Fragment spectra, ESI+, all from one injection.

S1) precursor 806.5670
86.098 1
125.000 2 C2H6O4P+
184.073 22 C5H15NO4P+
184.857 1
184.961 1
185.167 1
496.338 2
550.327 1 C30H49NO6P+
623.506 1
803.995 6
806.567 100 C46H81NO8P+ (precursor)
Call: [M+H]+ of PC 38:6, C46H80NO8P (rule-based lipid annotation). Elutes at 365 s.

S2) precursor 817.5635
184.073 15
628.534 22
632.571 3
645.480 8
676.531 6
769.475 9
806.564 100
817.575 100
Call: Unassigned. Elutes at 366 s.

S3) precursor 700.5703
264.269 35 C18H34N+
282.279 4
502.498 13 C34H64NO+ loss of C6H14O7
520.508 44 C34H66NO2+ loss of C6H12O6
538.519 7 C34H68NO3+ loss of C6H10O5
682.561 100 C40H76NO7+ loss of H2O
700.572 45 C40H78NO8+ (precursor)
Call: HexCer 18:1;O2/16:0, C40H77NO8, [M+H]+; hexosylceramide by its class-specific fragments. Elutes at 368 s.

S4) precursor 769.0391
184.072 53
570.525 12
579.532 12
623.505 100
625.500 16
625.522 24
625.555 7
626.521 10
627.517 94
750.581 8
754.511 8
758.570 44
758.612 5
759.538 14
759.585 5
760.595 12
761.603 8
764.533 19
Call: Unassigned. Elutes at 375 s.

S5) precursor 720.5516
184.073 31 C5H15NO4P+
577.518 58 C37H69O4+ loss of C2H10NO4P
703.523 4 C39H76O8P+ loss of NH3
720.553 100 C39H79NO8P+ (precursor)
Call: phosphatidylcholine; PC 31:0; C39H78NO8P; [M+H]+. Elutes at 378 s.

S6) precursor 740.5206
313.274 12 C19H37O3+
599.502 100 C39H67O4+ loss of C2H8NO4P
740.521 51 C41H75NO8P+ (precursor)
Call: PE 36:4, C41H74NO8P, [M+H]+; phosphatidylethanolamine by its class-specific fragments. Elutes at 383 s.

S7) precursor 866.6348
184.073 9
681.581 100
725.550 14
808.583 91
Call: Not annotated. Elutes at 384 s.

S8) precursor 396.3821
310.346 39 C21H44N+ loss of C4H6O2
326.340 1
336.365 5
340.356 2 C22H46NO+ loss of C3H4O
352.357 1
354.374 20 C23H48NO+ loss of C2H2O
396.385 100 C25H50NO2+ (precursor)
Call: Composition C25H50NO2+; not identified further. Elutes at 385 s.

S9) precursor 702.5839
266.283 3 C18H36N+
284.294 5 C18H38NO+
302.308 5
522.524 71 C34H68NO2+ loss of C6H12O6
540.534 100 C34H70NO3+ loss of C6H10O5
561.487 4
684.584 4
702.586 82 C40H80NO8+ (precursor)
Call: Level 3: C40H79NO8 | [M+H]+ | HexCer 34:0;O2 or isomer. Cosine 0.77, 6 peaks. Elutes at 385 s.

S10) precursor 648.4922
257.212 6 C15H29O3+
266.279 2
266.296 2
279.264 3
279.276 3
285.242 54 C17H33O3+
313.276 3
364.260 30 C18H39NO4P+
368.436 2
369.435 5
392.291 3 C20H43NO4P+
408.251 2 C19H39NO6P+
438.300 3
507.477 23 C33H63O3+ loss of C2H8NO4P
630.476 6
630.620 2
648.491 100 C35H71NO7P+ (precursor)
Call: Ion C35H71NO7P+, likely [M+H]+ of C35H70NO7P; structure open. Elutes at 388 s.

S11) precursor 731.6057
86.098 3
125.000 7 C2H6O4P+
184.073 71 C5H15NO4P+
184.962 5
713.594 16 C41H82N2O5P+ loss of H2O
729.270 7
731.603 100 C41H84N2O6P+ (precursor)
Call: sphingomyelin; SM 36:1;O2; C41H83N2O6P; [M+H]+. Elutes at 388 s.

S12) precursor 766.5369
184.073 12 C5H15NO4P+
339.290 11 C21H39O3+
625.517 100 C41H69O4+ loss of C2H8NO4P
766.548 87
Call: Composition C43H77NO8P+; not identified further. Elutes at 391 s.

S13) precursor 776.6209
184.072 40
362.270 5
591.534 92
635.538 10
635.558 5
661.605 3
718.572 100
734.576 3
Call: Unknown. Elutes at 391 s.

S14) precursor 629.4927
149.076 4
422.398 17 C27H52NO2+
422.419 4
481.426 4
499.426 100
611.472 27
611.502 11
629.484 29 C35H69N2O5S+ (precursor)
Call: Ion C35H69N2O5S+, likely [M+H]+ of C35H68N2O5S; structure open. Elutes at 393 s.
Structure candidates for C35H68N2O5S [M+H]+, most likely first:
- CCCCCCCCCCCCCCCCCCCCCCCC(=O)SCCNC(=O)CCNC(=O)C(O)C(C)(C)CO (in silico), p=0.11
- something else, p=0.89

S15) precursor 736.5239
125.000 5 C2H6O4P+
184.073 100 C5H15NO4P+
185.076 49
186.077 23
734.226 5
Call: ether phosphatidylcholine; PC O-34:6; C42H74NO7P; [M+H]+. Elutes at 393 s.

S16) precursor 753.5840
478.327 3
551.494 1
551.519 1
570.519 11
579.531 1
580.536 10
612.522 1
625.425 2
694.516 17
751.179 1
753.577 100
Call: No annotation. Elutes at 394 s.

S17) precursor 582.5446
252.267 8 C17H34N+
264.268 37 C18H34N+
534.523 7 C35H68NO2+ loss of CH4O2
546.522 20 C36H68NO2+ loss of 2 H2O
564.532 100 C36H70NO3+ loss of H2O
582.547 18 C36H72NO4+ (precursor)
Call: [M+H]+ of Cer 36:1;O3, C36H71NO4. Elutes at 395 s.

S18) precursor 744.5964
184.073 19
252.268 4 C17H34N+
264.269 22 C18H34N+
534.523 9 C35H68NO2+
546.524 44 C36H68NO2+ loss of C6H14O7
548.540 6 C36H70NO2+ loss of C6H12O7
564.535 52 C36H70NO3+ loss of C6H12O6
582.544 6
603.525 6
726.587 100 C42H80NO8+ loss of H2O
744.591 88 C42H82NO9+ (precursor)
Call: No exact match. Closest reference: HexCer 35:1;O2 ([M+H]+ 714.5878), shifted by +30.0106 (+CH2O). So [M+H]+ of C42H81NO9. The scaffold is a hypothesis. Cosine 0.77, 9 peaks. Elutes at 395 s.

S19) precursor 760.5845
86.098 1
125.000 3 C2H6O4P+
184.073 22 C5H15NO4P+
184.855 2
184.967 1
185.065 2
185.169 1
478.329 1
496.339 2 C24H51NO7P+
504.345 1 C26H51NO6P+
522.356 1
577.517 1 C37H69O4+ loss of C5H14NO4P
758.158 8
760.581 100 C42H83NO8P+ (precursor)
Call: phosphatidylcholine; PC 34:1; C42H82NO8P; [M+H]+. Elutes at 399 s.

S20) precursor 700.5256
292.300 2
311.259 41 C19H35O3+
313.273 20 C19H37O3+
337.274 7 C21H37O3+
339.290 5 C21H39O3+
362.247 2
364.261 3
388.261 11 C20H39NO4P+
390.277 25 C20H41NO4P+
434.267 3 C21H41NO6P+
436.279 1
559.509 25 C37H67O3+ loss of C2H8NO4P
682.517 3 C39H73NO6P+ loss of H2O
700.528 100 C39H75NO7P+ (precursor)
Call: Ion C39H75NO7P+, likely [M+H]+ of C39H74NO7P; structure open. Elutes at 400 s.

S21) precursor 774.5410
338.307 2 C21H40NO2+
339.289 11 C21H39O3+
385.274 42 C25H37O3+
390.278 20
508.282 3 C27H43NO6P+
633.526 14 C43H69O3+ loss of C2H8NO4P
756.540 2
774.546 100 C45H77NO7P+ (precursor)
Call: Ion C45H77NO7P+, likely [M+H]+ of C45H76NO7P; structure open. Elutes at 402 s.

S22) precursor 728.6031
252.268 4
264.268 32 C18H34N+
282.279 5 C18H36NO+
518.529 3
530.528 19 C36H68NO+ loss of C6H14O7
532.545 4
548.539 60 C36H70NO2+ loss of C6H12O6
566.550 10 C36H72NO3+ loss of C6H10O5
710.590 100 C42H80NO7+ loss of H2O
728.601 32 C42H82NO8+ (precursor)
Call: Fragments are those of a hexosylceramide. Mass fits HexCer 18:1;O2/18:0, C42H81NO8, as [M+H]+. Elutes at 403 s.

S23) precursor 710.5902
252.268 2 C17H34N+
264.268 25 C18H34N+
282.280 3 C18H36NO+
284.292 1
518.531 1 C35H68NO+ loss of C7H12O6
530.528 11 C36H68NO+ loss of C6H12O6
532.540 3
548.539 6 C36H70NO2+ loss of C6H10O5
710.592 100 C42H80NO7+ (precursor)
Call: Composition C42H80NO7+; not identified further. Likely class: Sphingolipids. Elutes at 405 s.

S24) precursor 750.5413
203.179 6 C15H23+
269.226 5 C20H29+
292.299 6 C20H38N+
305.283 3
361.273 95 C23H37O3+
364.260 5 C18H39NO4P+
387.289 13 C25H39O3+
390.276 84
464.312 4 C23H47NO6P+
484.282 15 C25H43NO6P+
609.523 58 C41H69O3+ loss of C2H8NO4P
732.531 9 C43H75NO6P+ loss of H2O
748.142 3
750.541 100 C43H77NO7P+ (precursor)
Call: Ion C43H77NO7P+, likely [M+H]+ of C43H76NO7P; structure open. Elutes at 406 s.

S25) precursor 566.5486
252.267 6 C17H34N+
264.268 51 C18H34N+
282.277 7 C18H36NO+
518.531 4 C35H68NO+ loss of CH4O2
530.520 4
530.540 3
548.538 100 C36H70NO2+ loss of H2O
566.549 32 C36H72NO3+ (precursor)
Call: Level 3: Cer 18:1;O2/18:0 | C36H71NO3 | [M+H]+. Elutes at 408 s.

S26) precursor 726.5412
265.252 4 C18H33O+
290.284 4 C20H36N+
308.294 4 C20H38NO+
337.274 45 C21H37O3+
339.289 100 C21H39O3+
388.261 87
390.277 26
460.282 4 C23H43NO6P+
462.297 19 C23H45NO6P+
585.523 75 C39H69O3+ loss of C2H8NO4P
708.531 10 C41H75NO6P+ loss of H2O
724.223 4
726.541 83 C41H77NO7P+ (precursor)
Call: Ion C41H77NO7P+, likely [M+H]+ of C41H76NO7P; structure open. Elutes at 408 s.

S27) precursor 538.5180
252.268 7 C17H34N+
264.269 82 C18H34N+
281.052 3
282.278 11 C18H36NO+
490.500 3
502.495 11 C34H64NO+ loss of 2 H2O
520.509 100 C34H66NO2+ loss of H2O
538.519 20 C34H68NO3+ (precursor)
Call: [M+H]+ of Cer 18:1;O2/16:0, C34H67NO3 (rule-based lipid annotation). Elutes at 410 s.

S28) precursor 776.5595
184.072 3 C5H15NO4P+
361.272 6 C23H37O3+
387.288 33 C25H39O3+
388.261 2
389.302 4 C25H41O3+
390.276 14
416.291 4 C22H43NO4P+
510.296 3 C27H45NO6P+
591.564 4
635.537 16
758.543 2 C45H77NO6P+ loss of H2O
774.077 1
776.558 100 C45H79NO7P+ (precursor)
Call: Composition C45H79NO7P+; not identified further. Elutes at 411 s.

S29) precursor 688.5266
266.286 1
293.283 1 C20H37O+
297.240 1 C18H33O3+
299.259 10 C18H35O3+
311.258 12 C19H35O3+
313.274 11 C19H37O3+
325.271 18 C20H37O3+
339.287 2 C21H39O3+
364.258 8 C18H39NO4P+
376.260 6 C19H39NO4P+
378.278 7
390.274 6 C20H41NO4P+
422.276 1
448.295 1
547.505 16 C36H67O3+ loss of C2H8NO4P
670.512 2 C38H73NO6P+ loss of H2O
686.317 1
688.523 100 C38H75NO7P+ (precursor)
Call: Ion C38H75NO7P+, likely [M+H]+ of C38H74NO7P; structure open. Elutes at 413 s.

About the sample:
Organism: Mus musculus
Treatment: high-fat diet plus streptozotocin
Strain: C57BL/6
Time: 16 weeks of age
Material: dorsal root ganglia
Data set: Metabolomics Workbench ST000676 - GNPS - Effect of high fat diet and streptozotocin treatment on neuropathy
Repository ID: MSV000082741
